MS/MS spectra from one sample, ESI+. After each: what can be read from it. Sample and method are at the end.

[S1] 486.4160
486.4169 100 precursor
469.3888 96 C28H53O5+ (loss of NH3)
253.2886 40 C18H37+
353.3053 39 C22H41O3+
199.0966 16 C10H15O4+
71.0868 6 C5H11+
85.1021 6 C6H13+
57.0725 5
169.1955 5 C12H25+
183.2097 5 C13H27+
101.0240 4 C4H5O3+
155.1784 4 C11H23+
-> C28H56NO5+; most likely C28H52O5 as [M+NH4]+. No structure assigned. Confidence 0.97. Retention 5.8 min.

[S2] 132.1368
132.1380 100 precursor
86.0969 79 C5H12N+ (loss of C2H6O)
115.0857 12
58.0681 8
114.1278 5 C7H16N+ (loss of H2O)
-> C7H18NO+; most likely C7H17NO as [M+H]+. No structure assigned. Class: Organonitrogen compounds. Confidence 0.92. Retention 5.0 min.

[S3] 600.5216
600.5206 100 precursor
383.3152 76 C23H43O4+
439.3782 48 C27H51O4+
411.3515 7
355.2814 5 C21H39O4+
467.4124 5
183.1746 5 C12H23O+
565.4460 5
415.2541 3
-> [M+NH4]+ of TG 32:0, C35H66O6 (rule-based lipid annotation). Retention 7.7 min.

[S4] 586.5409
551.5025 100 C35H67O4+ (loss of H2O + NH3)
313.2731 27 C19H37O3+
586.5408 17 precursor
569.5128 5 C35H69O5+ (loss of NH3)
-> Level 3: DG 16:0_16:0 | C35H68O5 | [M+NH4]+. Retention 8.0 min.

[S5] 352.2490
74.0977 100 C4H12N+
352.2492 64 precursor
279.0911 5
86.0970 5 C5H12N+
-> Ion formula C20H34NO4+; adduct and structure open. Confidence 0.97. Retention 5.8 min.

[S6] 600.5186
583.4933 100 C35H67O6+ (loss of NH3)
309.2408 54 C19H33O3+
327.2521 39 C19H35O4+
295.2262 35 C18H31O3+
277.2162 29 C18H29O2+
565.4781 13 C35H65O5+ (loss of H2O + NH3)
415.2533 5
-> C35H70NO6+; most likely C35H66O6 as [M+NH4]+. No structure assigned. Confidence 0.74. Retention 6.1 min.

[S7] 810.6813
810.6853 100 precursor
630.6161 19 C42H80NO2+
264.2684 7 C18H34N+
648.6240 4 C42H82NO3+
632.6392 3 C42H82NO2+
792.6490 3
627.5331 2
618.6282 2
618.6029 2
793.5215 1
792.6777 1 C48H90NO7+ (loss of H2O)
793.4854 1
184.0739 1
252.2659 1 C17H34N+
808.0854 1
-> hexosylceramide; HexCer 18:1;O2/24:1; C48H91NO8; [M+H]+. Retention 8.2 min.

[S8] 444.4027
427.3781 100 C26H51O4+ (loss of NH3)
185.1159 84 C10H17O3+
444.4036 24 precursor
315.2528 17 C18H35O4+
139.1112 13 C9H15O+
297.2420 12
203.1272 6 C10H19O4+
121.1009 5 C9H13+
-> C26H54NO4+; most likely C26H50O4 as [M+NH4]+. No structure assigned. Class: Fatty Acyls. Confidence 1.00. Retention 5.6 min.
Possible structures for C26H50O4 [M+NH4]+ (probability): Dioctyl sebacate, CCCCCCCCOC(=O)CCCCCCCCC(=O)OCCCCCCCC: 30%; bis (2ethylhexyl) sebacate, CCCCC(CC)COC(=O)CCCCCCCCC(=O)OCC(CC)CCCC: 9%; bis(6-methylheptyl) decanedioate, CC(C)CCCCCOC(=O)CCCCCCCCC(=O)OCCCCCC(C)C: 7%; none of these: 54%

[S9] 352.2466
74.0970 100 C4H12N+
352.2496 60 precursor
279.1017 8
-> Ion formula C20H34NO4+; adduct and structure open. Confidence 0.95. Retention 7.9 min.

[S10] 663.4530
607.3886 100 C38H56O4P+ (loss of C4H8)
663.4516 87 precursor
551.3259 65 C34H48O4P+
495.2636 45 C30H40O4P+
439.2017 20 C26H32O4P+
383.1400 9 C22H24O4P+
327.0777 4
-> Neutral formula C42H63O4P ([M+H]+); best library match Tris(2,4-di-tert-butylphenyl)phosphate, SMILES CC(C)(C)c1ccc(OP(=O)(Oc2ccc(C(C)(C)C)cc2C(C)(C)C)Oc2ccc(C(C)(C)C)cc2C(C)(C)C)c(C(C)(C)C)c1. Retention 7.6 min.

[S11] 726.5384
726.5438 100 precursor
339.2895 20 C21H39O3+
388.2623 11
585.5233 9 C39H69O3+
337.2747 4 C21H37O3+
390.2776 3
462.3062 2
335.1228 2 C14H24O7P+
336.1279 2
414.2702 1
685.4324 1
628.5417 1 C37H75NO4P+ (loss of C4H2O3)
708.5237 1
-> C41H77NO7P+; most likely C41H76NO7P as [M+H]+. No structure assigned. Class: Glycerophospholipids. Confidence 0.96. Retention 6.9 min.

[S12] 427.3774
427.3788 100 precursor
185.1165 89 C10H17O3+
139.1114 18 C9H15O+
315.2535 16 C18H35O4+
297.2423 16 C18H33O3+
121.1026 7 C9H13+
410.4062 7
203.1282 6 C10H19O4+
383.1849 5
167.1034 4
-> C26H51O4+; most likely C26H50O4 as [M+H]+. No structure assigned. Class: Fatty Acyls. Confidence 0.98. Retention 5.5 min.
Possible structures for C26H50O4 [M+H]+ (probability): Dioctyl sebacate, CCCCCCCCOC(=O)CCCCCCCCC(=O)OCCCCCCCC: 30%; bis (2ethylhexyl) sebacate, CCCCC(CC)COC(=O)CCCCCCCCC(=O)OCC(CC)CCCC: 14%; bis(6-methylheptyl) decanedioate, CC(C)CCCCCOC(=O)CCCCCCCCC(=O)OCCCCCC(C)C: 4%; none of these: 52%

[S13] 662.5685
662.5741 100 precursor
341.3041 58 C21H41O3+
645.5436 20 C41H73O5+ (loss of NH3)
627.5391 15 C41H71O4+ (loss of H2O + NH3)
361.2744 14 C23H37O3+
287.2351 10 C20H31O+
269.2281 5 C20H29+
607.3930 4
203.1771 3
551.3297 3
-> Level 3: DG 18:0_20:4 | C41H72O5 | [M+NH4]+. Chain lengths come from the fragments; sn-positions and double-bond positions are open. Retention 8.1 min.

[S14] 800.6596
782.6481 100 C46H88NO8+ (loss of H2O)
800.6613 46 precursor
620.5980 35 C40H78NO3+
602.5877 28 C40H76NO2+
264.2684 12 C18H34N+
-> C46H90NO9+; most likely C46H89NO9 as [M+H]+. No structure assigned. Class: Fatty Acyls. Confidence 1.00. Retention 7.7 min.

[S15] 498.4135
463.3773 100 C29H51O4+ (loss of H2O + NH3)
165.0901 64 C10H13O2+
498.4158 46 precursor
211.0972 26 C11H15O4+
193.0852 18 C11H13O3+
-> C29H56NO5+; most likely C29H52O5 as [M+NH4]+. No structure assigned. Confidence 0.98. Retention 5.5 min.

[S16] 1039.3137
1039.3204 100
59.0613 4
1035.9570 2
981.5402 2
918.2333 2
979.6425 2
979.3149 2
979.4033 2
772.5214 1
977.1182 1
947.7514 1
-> Unassigned. Retention 7.3 min.

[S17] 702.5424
702.5435 100 precursor
339.2891 27 C21H39O3+
364.2603 13
561.5255 11 C37H69O3+
313.2737 8 C19H37O3+
390.2748 4 C20H41NO4P+
311.2553 2 C19H35O3+
684.5317 2 C39H75NO6P+ (loss of H2O)
462.2977 1 C23H45NO6P+
392.2954 1 C20H43NO4P+
419.2570 1 C21H40O6P+
-> C39H77NO7P+; most likely C39H76NO7P as [M+H]+. No structure assigned. Class: Glycerophospholipids. Confidence 1.00. Retention 7.2 min.

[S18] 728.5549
728.5601 100 precursor
339.2885 38 C21H39O3+
390.2759 20
587.5396 12 C39H71O3+
462.2993 3 C23H45NO6P+
565.5189 2 C36H69O4+
-> C41H79NO7P+; most likely C41H78NO7P as [M+H]+. No structure assigned. Class: Glycerophospholipids. Confidence 0.99. Retention 7.3 min.

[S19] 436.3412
436.3426 100 precursor
391.2843 55 C24H39O4+ (loss of C2H7N)
149.0231 40 C8H5O3+
377.1284 9
167.0325 7 C8H7O4+
279.1591 7 C16H23O4+
419.3750 4
261.1476 3
261.0439 3
419.3083 2
-> C26H46NO4+; most likely C26H42O4 as [M+NH4]+. No structure assigned. Confidence 0.93. Retention 3.7 min.

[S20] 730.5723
730.5750 100 precursor
339.2884 38 C21H39O3+
392.2919 23
589.5540 13 C39H73O3+
670.4682 5
462.2961 3 C23H45NO6P+
307.2950 2
-> C41H81NO7P+; most likely C41H80NO7P as [M+H]+. No structure assigned. Confidence 1.00. Retention 7.7 min.

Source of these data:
Sample origin: Mus musculus
Sample: time: 24 weeks of age; treatment: high-fat diet; strain: C57BL/6; material: dorsal root ganglia
Dataset: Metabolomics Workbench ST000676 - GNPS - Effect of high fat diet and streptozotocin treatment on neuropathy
